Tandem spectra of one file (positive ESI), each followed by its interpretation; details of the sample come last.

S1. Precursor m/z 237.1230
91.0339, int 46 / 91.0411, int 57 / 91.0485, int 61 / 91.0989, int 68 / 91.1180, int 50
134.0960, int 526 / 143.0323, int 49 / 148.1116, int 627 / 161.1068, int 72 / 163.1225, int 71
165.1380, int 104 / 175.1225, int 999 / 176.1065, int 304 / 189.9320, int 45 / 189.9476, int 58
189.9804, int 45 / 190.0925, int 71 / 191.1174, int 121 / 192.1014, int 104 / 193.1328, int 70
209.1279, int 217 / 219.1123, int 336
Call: Likely formula C12H16N2O3 ([M+H]+, ion C12H17N2O3+). Eluted at 5.2 min.
Assigned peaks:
134.0960 C9H12N+
148.1116 C10H14N+ loss of C2H3NO3
161.1068 C10H13N2+ loss of C2H4O3
163.1225 C10H15N2+ loss of C2H2O3
165.1380 C10H17N2+ loss of C2O3
175.1225 C11H15N2+ loss of CH2O3
176.1065 C11H14NO+ loss of CH3NO2
191.1174 C11H15N2O+ loss of CH2O2
192.1014 C11H14NO2+ loss of CH3NO
193.1328 C11H17N2O+ loss of CO2
209.1279 C11H17N2O2+ loss of CO
219.1123 C12H15N2O2+ loss of H2O

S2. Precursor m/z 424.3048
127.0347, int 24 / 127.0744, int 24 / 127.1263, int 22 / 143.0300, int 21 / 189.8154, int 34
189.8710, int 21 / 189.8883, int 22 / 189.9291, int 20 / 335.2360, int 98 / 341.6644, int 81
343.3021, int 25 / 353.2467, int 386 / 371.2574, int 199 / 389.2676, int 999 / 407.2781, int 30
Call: Composition C24H42NO5+; not identified further. Eluted at 8.9 min.
Assigned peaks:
335.2360 C24H31O+ loss of H11NO4
353.2467 C24H33O2+ loss of H9NO3
371.2574 C24H35O3+ loss of 2 H2O + NH3
389.2676 C24H37O4+ loss of H2O + NH3

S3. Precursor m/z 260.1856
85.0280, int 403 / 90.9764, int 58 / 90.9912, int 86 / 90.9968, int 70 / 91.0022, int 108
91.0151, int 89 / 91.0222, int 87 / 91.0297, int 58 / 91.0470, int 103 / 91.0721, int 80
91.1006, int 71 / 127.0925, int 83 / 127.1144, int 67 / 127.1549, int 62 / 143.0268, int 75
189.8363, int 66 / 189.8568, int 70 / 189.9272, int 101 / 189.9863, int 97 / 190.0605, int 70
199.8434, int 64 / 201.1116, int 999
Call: Composition C13H26NO4+; not identified further. Eluted at 5.3 min.
Assigned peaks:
85.0280 C4H5O2+
91.0022 C2H3O4+
201.1116 C10H17O4+ loss of C3H9N

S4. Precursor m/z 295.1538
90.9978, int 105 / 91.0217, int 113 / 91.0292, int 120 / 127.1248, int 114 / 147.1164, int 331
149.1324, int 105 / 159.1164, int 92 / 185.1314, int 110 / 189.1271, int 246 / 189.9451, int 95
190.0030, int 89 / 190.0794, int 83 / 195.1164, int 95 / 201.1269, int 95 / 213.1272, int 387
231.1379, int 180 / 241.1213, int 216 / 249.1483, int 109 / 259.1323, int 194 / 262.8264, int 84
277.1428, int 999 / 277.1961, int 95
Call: Likely formula C16H22O5 ([M+H]+, ion C16H23O5+). Eluted at 6.8 min.
Assigned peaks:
147.1164 C11H15+
149.1324 C11H17+
159.1164 C12H15+
185.1314 C14H17+
189.1271 C13H17O+
195.1164 C15H15+
201.1269 C14H17O+ loss of C2H6O4
213.1272 C15H17O+ loss of CH6O4
231.1379 C15H19O2+ loss of CH2O2 + H2O
241.1213 C16H17O2+ loss of 3 H2O
249.1483 C15H21O3+ loss of CH2O2
259.1323 C16H19O3+ loss of 2 H2O
277.1428 C16H21O4+ loss of H2O

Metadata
Organism or sample type: Homo sapiens
Acquired on: LTQ Orbitrap
Time: 0 min
Material: urine
Treatment: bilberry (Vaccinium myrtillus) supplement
Method: positive ionization, DDA, LTQ Orbitrap
Title: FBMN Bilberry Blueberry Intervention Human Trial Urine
